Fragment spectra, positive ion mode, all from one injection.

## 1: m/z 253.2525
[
55.0547,125 C4H7+ (C13H26O lost)
57.0703,959 C4H9+ (C13H24O lost)
67.0546,300 C5H7+ (C12H26O lost)
69.0702,173 C5H9+ (C12H24O lost)
71.0858,999 C5H11+ (C12H22O lost)
81.0700,733 C6H9+ (C11H24O lost)
83.0855,130 C6H11+ (C11H22O lost)
95.0855,360 C7H11+ (C10H22O lost)
97.1014,179 C7H13+ (C10H20O lost)
109.1013,233 C8H13+ (C9H20O lost)
123.1168,370 C9H15+ (C8H18O lost)
141.1273,562 C9H17O+ (C8H16 lost)
235.2421,97 C17H31+ (H2O lost)
253.2523,249 precursor
]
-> Composition C17H33O+; not identified further. Observed at 7.2 min.

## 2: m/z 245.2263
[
67.0547,118 C5H7+ (C13H22 lost)
81.0700,164 C6H9+ (C12H20 lost)
91.0542,228 C7H7+ (C11H22 lost)
95.0855,181 C7H11+ (C11H18 lost)
105.0699,171 C8H9+ (C10H20 lost)
109.1011,119 C8H13+ (C10H16 lost)
119.0856,284 C9H11+ (C9H18 lost)
121.1009,131 C9H13+ (C9H16 lost)
133.1012,512 C10H13+ (C8H16 lost)
147.1170,242 C11H15+ (C7H14 lost)
161.1325,302 C12H17+ (C6H12 lost)
163.1481,126 C12H19+ (C6H10 lost)
175.1481,144 C13H19+ (C5H10 lost)
245.2262,999 precursor
]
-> Composition C18H29+; not identified further. Observed at 7.2 min.

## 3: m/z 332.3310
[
57.9504,39
58.0656,85 C3H8N+
91.0543,637 C7H7+
240.2681,221 C16H34N+ (C7H8 lost)
332.3315,999 precursor
]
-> [M]+ of C23H42N: Benzyl-dimethyl-tetradecylammonium, CCCCCCCCCCCCCC[N+](C)(C)Cc1ccccc1, or an isomer much like it. Observed at 7.2 min.
Candidates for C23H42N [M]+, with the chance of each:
Benzyl-dimethyl-tetradecylammonium, CCCCCCCCCCCCCC[N+](C)(C)Cc1ccccc1: 0.96
other: 0.04

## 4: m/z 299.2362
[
58.9841,39
81.0703,206 C6H9+
105.0698,48 C8H9+ (C13H22O lost)
107.0858,249 C8H11+ (C13H20O lost)
121.1545,49
124.8958,49
147.1173,84 C11H15+ (C10H16O lost)
281.2275,49
299.2365,999 precursor
]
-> Composition C21H31O+; not identified further. Observed at 7.5 min.

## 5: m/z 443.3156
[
81.0701,44 C6H9+
93.0697,35
95.0856,225 C7H11+
109.1013,99 C8H13+
151.0754,999 C9H11O2+
152.0789,42
177.0908,101 C11H13O2+
191.1067,250 C12H15O2+
205.1221,95 C13H17O2+
219.1740,36
237.1861,59
298.6805,32
438.4433,31
443.3186,48 precursor
]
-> Composition C28H43O4+; not identified further. Observed at 7.6 min.
Candidates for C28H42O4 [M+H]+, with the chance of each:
CC(=CCCC1(C)CCc2c(C)c(O)cc(C)c2O1)CCC=C(C)CCCC(C)C(=O)O: 0.14
COc1cc(C)c2c(c1)CCC(C)(CCC=C(C)CCC=C(C)CCCC(C)C(=O)O)O2: 0.13
CC(=CCCC1(C)CCc2cc(O)c(C)c(C)c2O1)CCC=C(C)CCCC(C)C(=O)O (in silico): 0.06
other: 0.67

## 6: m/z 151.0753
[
67.0545,113 C5H7+ (C4H4O2 lost)
83.0606,30
87.0040,32
88.0042,53
95.0854,251 C7H11+ (C2O2 lost)
105.0699,35 C8H9+ (CH2O2 lost)
109.0759,153
110.0714,89
110.0841,37
123.0804,426 C8H11O+ (CO lost)
130.9661,31
133.0760,29
134.0716,31
151.0753,999 precursor
]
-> Composition C9H11O2+; not identified further. Observed at 7.6 min.

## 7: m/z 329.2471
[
81.0700,140 C6H9+
93.0701,94 C7H9+
95.0854,97 C7H11+
105.0697,87 C8H9+
107.0855,109 C8H11+
119.0856,115 C9H11+
121.1012,103 C9H13+
131.0856,92 C10H11+ (C12H22O2 lost)
133.1014,113 C10H13+ (C12H20O2 lost)
147.1169,115 C11H15+ (C11H18O2 lost)
161.1326,119 C12H17+ (C10H16O2 lost)
175.1480,93 C13H19+ (C9H14O2 lost)
264.8729,117
329.2471,999 precursor
]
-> Composition C22H33O2+; not identified further. Likely class: Fatty Acyls. Observed at 7.7 min.

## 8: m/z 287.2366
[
57.0704,63 C4H9+
71.0858,124 C5H11+
105.0695,199 C8H9+ (C12H22O lost)
117.0699,152 C9H9+ (C11H22O lost)
131.0854,309 C10H11+ (C10H20O lost)
133.1011,119 C10H13+ (C10H18O lost)
145.1011,135 C11H13+ (C9H18O lost)
157.1013,128 C12H13+ (C8H18O lost)
171.1165,115 C13H15+ (C7H16O lost)
185.1325,112 C14H17+ (C6H14O lost)
203.1790,65 C15H23+ (C5H8O lost)
243.2112,53 C18H27+ (C2H4O lost)
269.2258,497 C20H29+ (H2O lost)
287.2366,999 precursor
]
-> Composition C20H31O+; not identified further. Observed at 7.8 min.

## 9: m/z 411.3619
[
81.0700,369 C6H9+
95.0855,823 C7H11+
107.0854,395 C8H11+
109.1012,649 C8H13+
121.1013,433 C9H13+
123.1168,334 C9H15+
133.1009,320 C10H13+
135.1166,373 C10H15+
175.1480,310 C13H19+
177.1640,388 C13H21+
189.1637,308 C14H21+
203.1795,457 C15H23+
393.3512,387 C29H45+ (H2O lost)
411.3623,999 precursor
]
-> Composition C29H47O+; not identified further. Likely class: Prenol lipids. Observed at 7.9 min.

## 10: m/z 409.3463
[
81.0700,225 C6H9+
95.0855,335 C7H11+
107.0855,248 C8H11+
109.1013,270 C8H13+
121.1013,316 C9H13+
133.1011,195 C10H13+
163.1480,220 C12H19+
175.1480,239 C13H19+
177.1636,260 C13H21+
187.1483,211 C14H19+
201.1638,542 C15H21+
203.1796,280 C15H23+
215.1797,334 C16H23+ (C13H22O lost)
409.3466,999 precursor
]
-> Composition C29H45O+; not identified further. Observed at 8.0 min.

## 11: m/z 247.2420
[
67.0545,177 C5H7+ (C13H24 lost)
69.0703,139 C5H9+ (C13H22 lost)
79.0543,148 C6H7+ (C12H24 lost)
81.0701,375 C6H9+ (C12H22 lost)
93.0698,298 C7H9+ (C11H22 lost)
95.0855,322 C7H11+ (C11H20 lost)
107.0855,309 C8H11+ (C10H20 lost)
109.1012,205 C8H13+ (C10H18 lost)
121.1011,535 C9H13+ (C9H18 lost)
135.1168,428 C10H15+ (C8H16 lost)
149.1327,359 C11H17+ (C7H14 lost)
163.1483,241 C12H19+ (C6H12 lost)
177.1639,156 C13H21+ (C5H10 lost)
247.2417,999 precursor
]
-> Composition C18H31+; not identified further. Observed at 8.3 min.

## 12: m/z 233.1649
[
101.9175,44
115.9511,44
148.1119,115 C10H14N+ (C4H7NO lost)
168.9454,54
174.1280,232 C12H16N+ (C2H5NO lost)
177.1296,53
179.9776,44
190.1598,67 C13H20N+ (HNCO lost)
191.1539,61 C12H19N2+ (C2H2O lost)
233.1659,999 precursor
]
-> Composition C14H21N2O+; not identified further. Observed at 8.3 min.
Candidates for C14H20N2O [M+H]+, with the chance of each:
N-(1-benzylpiperidin-4-yl)acetamide, CC(=O)NC1CCN(Cc2ccccc2)CC1: 0.06
N-[(4-phenylpiperidin-4-yl)methyl]acetamide, CC(=O)NCC1(c2ccccc2)CCNCC1: 0.05
other: 0.89

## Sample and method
Organism or sample type: Rattus
Instrument: Q Exactive
Preparation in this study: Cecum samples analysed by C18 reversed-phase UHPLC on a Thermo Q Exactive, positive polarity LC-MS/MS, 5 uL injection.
Material: cecum
Method: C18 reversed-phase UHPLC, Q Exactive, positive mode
Project: SEED - Rat Cecum
MassIVE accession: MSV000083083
